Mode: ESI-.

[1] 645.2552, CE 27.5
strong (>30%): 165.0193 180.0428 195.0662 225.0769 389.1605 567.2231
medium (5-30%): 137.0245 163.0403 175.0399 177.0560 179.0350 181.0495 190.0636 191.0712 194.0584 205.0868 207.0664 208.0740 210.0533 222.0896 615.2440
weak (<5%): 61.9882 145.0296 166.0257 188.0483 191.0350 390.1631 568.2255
C33H41O13-; most likely C33H42O13 as [M-H]-. No structure assigned.

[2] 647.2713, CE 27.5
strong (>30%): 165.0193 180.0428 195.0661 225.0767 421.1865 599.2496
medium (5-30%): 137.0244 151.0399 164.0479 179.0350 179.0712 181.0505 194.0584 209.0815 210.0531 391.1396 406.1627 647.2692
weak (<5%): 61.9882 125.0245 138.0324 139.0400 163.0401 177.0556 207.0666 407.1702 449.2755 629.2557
Peaks explained: 421.1865 C22H29O8-, 195.0661 C10H11O4-, 165.0193 C8H5O4-. The ion is C33H43O13-.

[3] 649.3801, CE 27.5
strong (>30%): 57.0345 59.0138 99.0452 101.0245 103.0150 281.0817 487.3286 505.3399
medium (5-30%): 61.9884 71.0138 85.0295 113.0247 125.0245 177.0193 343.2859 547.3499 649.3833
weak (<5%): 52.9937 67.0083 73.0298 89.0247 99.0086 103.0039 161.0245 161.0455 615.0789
The ion is C32H57O13-.

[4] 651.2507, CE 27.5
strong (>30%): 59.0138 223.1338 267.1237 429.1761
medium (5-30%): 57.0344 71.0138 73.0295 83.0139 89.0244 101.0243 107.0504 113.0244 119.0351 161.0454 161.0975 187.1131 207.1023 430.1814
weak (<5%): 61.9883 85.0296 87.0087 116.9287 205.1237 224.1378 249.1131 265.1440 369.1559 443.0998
Fragment formulas: 429.1761 C20H29O10-, 267.1237 C14H19O5-, 223.1338 C13H19O3-, 113.0244 C5H5O3-, 71.0138 C3H3O2-, 59.0138 C2H3O2-. The ion is C28H43O17-.

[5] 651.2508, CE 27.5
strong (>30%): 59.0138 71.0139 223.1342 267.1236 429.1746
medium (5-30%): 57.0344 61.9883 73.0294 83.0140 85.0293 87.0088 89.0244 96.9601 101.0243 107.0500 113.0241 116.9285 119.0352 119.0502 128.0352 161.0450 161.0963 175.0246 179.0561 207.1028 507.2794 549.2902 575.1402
The ion is C28H43O17-.

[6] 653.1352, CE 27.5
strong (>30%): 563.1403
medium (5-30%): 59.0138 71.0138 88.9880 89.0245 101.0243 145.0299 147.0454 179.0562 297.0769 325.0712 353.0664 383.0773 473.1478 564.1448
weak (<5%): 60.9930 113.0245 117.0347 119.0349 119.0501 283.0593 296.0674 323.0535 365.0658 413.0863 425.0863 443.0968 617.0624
The ion is C28H29O18-.

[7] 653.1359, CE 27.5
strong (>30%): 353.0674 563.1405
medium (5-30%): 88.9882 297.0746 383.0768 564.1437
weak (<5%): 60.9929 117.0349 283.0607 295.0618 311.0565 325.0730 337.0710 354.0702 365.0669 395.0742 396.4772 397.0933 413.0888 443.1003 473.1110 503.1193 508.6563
The ion is C28H29O18-.

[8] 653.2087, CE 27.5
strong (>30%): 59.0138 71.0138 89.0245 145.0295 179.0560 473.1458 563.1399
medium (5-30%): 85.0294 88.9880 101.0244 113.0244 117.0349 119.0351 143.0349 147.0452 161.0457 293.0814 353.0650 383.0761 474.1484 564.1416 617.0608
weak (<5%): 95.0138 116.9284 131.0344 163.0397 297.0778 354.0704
The ion is C30H37O16-.

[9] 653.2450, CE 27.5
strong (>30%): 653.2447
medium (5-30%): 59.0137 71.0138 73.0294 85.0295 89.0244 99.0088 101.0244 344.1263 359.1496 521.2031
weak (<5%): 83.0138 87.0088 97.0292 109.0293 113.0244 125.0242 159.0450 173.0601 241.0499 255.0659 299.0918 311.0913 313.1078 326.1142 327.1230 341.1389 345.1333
C31H41O15-; most likely C31H42O15 as [M-H]-. No structure assigned.
Possible structures for C31H42O15 [M-H]- (probability): COc1cc(C2c3cc(O)c(OC)cc3CC(CO)C2COC2OC(COC3OCC(O)(CO)C3O)C(O)C(O)C2O)ccc1O (in silico) 11% | COc1cc(C2c3cc(O)c(OC)cc3CC(COC3OC(COC4OCC(O)(CO)C4O)C(O)C(O)C3O)C2CO)ccc1O (in silico) 8% | COc1cc(C2c3cc(O)c(OC)cc3CC(CO)C2COC2OC(CO)C(O)C(O)C2OC2OCC(O)(CO)C2O)ccc1O 5% | something else 76%

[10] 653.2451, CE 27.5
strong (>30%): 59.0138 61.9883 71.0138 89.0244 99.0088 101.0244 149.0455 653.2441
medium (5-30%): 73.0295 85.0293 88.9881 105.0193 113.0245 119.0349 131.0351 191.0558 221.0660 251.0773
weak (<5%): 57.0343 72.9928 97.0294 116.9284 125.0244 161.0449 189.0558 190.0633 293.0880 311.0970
The ion is C31H41O15-.

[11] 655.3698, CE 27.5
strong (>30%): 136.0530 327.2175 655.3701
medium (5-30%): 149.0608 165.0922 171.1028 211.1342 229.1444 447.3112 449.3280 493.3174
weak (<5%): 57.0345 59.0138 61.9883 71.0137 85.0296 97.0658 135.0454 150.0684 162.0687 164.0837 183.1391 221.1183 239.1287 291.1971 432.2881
Fragments: 493.3174 C28H45O7-, 447.3112 C27H43O5-, 327.2175 C18H31O5-, 229.1444 C12H21O4-, 211.1342 C12H19O3-, 165.0922 C10H13O2-. The ion is C34H55O12-.

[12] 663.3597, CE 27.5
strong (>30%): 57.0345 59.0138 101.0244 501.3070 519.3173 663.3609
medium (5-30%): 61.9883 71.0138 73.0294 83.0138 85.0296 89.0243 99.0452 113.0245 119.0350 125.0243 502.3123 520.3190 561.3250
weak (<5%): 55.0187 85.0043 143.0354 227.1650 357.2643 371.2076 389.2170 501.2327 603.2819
Fragment formulas: 519.3173 C26H47O10-, 501.3070 C26H45O9-, 57.0345 C3H5O-. The ion is C32H55O14-.

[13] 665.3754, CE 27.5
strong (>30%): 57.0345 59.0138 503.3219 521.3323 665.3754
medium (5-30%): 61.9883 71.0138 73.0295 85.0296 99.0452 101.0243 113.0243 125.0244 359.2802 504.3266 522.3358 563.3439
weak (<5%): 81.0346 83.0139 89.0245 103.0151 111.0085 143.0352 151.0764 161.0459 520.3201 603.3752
C32H57O14-; most likely C32H58O14 as [M-H]-. No structure assigned.

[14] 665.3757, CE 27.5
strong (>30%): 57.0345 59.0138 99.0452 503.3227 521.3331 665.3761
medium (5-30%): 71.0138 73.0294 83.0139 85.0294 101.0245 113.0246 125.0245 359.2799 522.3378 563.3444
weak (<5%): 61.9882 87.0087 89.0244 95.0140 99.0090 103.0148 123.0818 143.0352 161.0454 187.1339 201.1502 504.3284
Peaks explained: 521.3331 C26H49O10-, 503.3227 C26H47O9-, 101.0245 C4H5O3-, 99.0452 C5H7O2-, 59.0138 C2H3O2-, 57.0345 C3H5O-. C32H57O14-; most likely C32H58O14 as [M-H]-. No structure assigned.

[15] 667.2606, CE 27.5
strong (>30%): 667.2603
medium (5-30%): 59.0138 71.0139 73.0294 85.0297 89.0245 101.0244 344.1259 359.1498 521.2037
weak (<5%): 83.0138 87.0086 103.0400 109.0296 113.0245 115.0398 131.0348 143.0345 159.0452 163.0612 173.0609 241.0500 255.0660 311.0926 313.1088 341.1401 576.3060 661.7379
Peaks explained: 521.2037 C26H33O11-, 359.1498 C20H23O6-, 101.0244 C4H5O3-, 73.0294 C3H5O2-, 71.0139 C3H3O2-, 59.0138 C2H3O2-. C32H43O15-; most likely C32H44O15 as [M-H]-. No structure assigned. Likely class: Lignan glycosides.
Possible structures for C32H44O15 [M-H]- (probability): COc1cc(C2c3cc(O)c(OC)cc3CC(CO)C2COC2OC(COC3OC(C)C(O)C(O)C3O)C(O)C(O)C2O)ccc1O 31% | COc1cc(C2c3cc(O)c(OC)cc3CC(CO)C2COC2OC(CO)C(O)C(O)C2OC2OC(C)C(O)C(O)C2O)ccc1O (in silico) 13% | COc1cc(C2c3cc(O)c(OC)cc3CC(COC3OC(COC4OC(C)C(O)C(O)C4O)C(O)C(O)C3O)C2CO)ccc1O 5% | something else 51%

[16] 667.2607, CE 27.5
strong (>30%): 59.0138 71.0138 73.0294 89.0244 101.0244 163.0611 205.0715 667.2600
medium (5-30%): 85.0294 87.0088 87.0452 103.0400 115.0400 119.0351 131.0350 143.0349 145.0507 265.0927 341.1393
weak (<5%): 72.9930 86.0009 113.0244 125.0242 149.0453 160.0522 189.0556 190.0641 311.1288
Assigned ions: 163.0611 C6H11O5-, 101.0244 C4H5O3-, 59.0138 C2H3O2-. The ion is C32H43O15-.

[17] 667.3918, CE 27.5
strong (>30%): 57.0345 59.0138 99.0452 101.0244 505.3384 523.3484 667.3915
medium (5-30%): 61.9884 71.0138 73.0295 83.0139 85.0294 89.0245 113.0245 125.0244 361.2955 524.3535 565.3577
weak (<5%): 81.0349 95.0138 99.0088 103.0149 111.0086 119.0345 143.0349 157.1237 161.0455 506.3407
Formula only (level 4): ion C32H59O14-; adduct uncertain.

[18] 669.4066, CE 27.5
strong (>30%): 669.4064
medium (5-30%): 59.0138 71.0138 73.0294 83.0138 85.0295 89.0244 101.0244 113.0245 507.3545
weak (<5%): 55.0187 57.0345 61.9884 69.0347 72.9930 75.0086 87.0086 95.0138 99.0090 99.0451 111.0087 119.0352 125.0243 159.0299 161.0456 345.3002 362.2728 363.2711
The ion is C32H61O14-.

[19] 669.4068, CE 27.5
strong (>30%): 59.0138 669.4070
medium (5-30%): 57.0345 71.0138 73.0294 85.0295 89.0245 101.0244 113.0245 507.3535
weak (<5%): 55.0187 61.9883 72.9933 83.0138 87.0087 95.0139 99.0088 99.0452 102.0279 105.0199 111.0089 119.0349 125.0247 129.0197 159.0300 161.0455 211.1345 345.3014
Peaks explained: 113.0245 C5H5O3-, 101.0244 C4H5O3-, 85.0295 C4H5O2-, 73.0294 C3H5O2-, 71.0138 C3H3O2-, 59.0138 C2H3O2-. The ion is C32H61O14-.

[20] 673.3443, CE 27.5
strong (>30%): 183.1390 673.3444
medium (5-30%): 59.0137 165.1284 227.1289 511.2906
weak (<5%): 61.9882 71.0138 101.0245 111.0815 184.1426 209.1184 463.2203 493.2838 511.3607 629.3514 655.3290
C33H53O14-; most likely C33H54O14 as [M-H]-. No structure assigned.

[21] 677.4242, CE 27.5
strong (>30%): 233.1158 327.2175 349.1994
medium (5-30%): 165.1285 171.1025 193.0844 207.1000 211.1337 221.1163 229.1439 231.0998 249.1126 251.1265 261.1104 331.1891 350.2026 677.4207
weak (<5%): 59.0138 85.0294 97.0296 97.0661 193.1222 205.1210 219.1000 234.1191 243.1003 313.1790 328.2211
Assigned ions: 349.1994 C18H30NaO5-, 327.2175 C18H31O5-, 233.1158 C12H18NaO3-. C18H32O5, seen as [2M+Na-2H]-: FA 18:2;O3. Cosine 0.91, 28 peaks.

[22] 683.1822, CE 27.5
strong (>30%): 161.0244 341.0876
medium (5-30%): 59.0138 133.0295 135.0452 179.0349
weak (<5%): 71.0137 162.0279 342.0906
Fragment formulas: 341.0876 C15H17O9-, 179.0349 C9H7O4-, 161.0244 C9H5O3-, 133.0295 C8H5O2-. The ion is C30H35O18-.

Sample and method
Organism listed for the study: Pinellia ternata
MS platform: Q Exactive
Dataset: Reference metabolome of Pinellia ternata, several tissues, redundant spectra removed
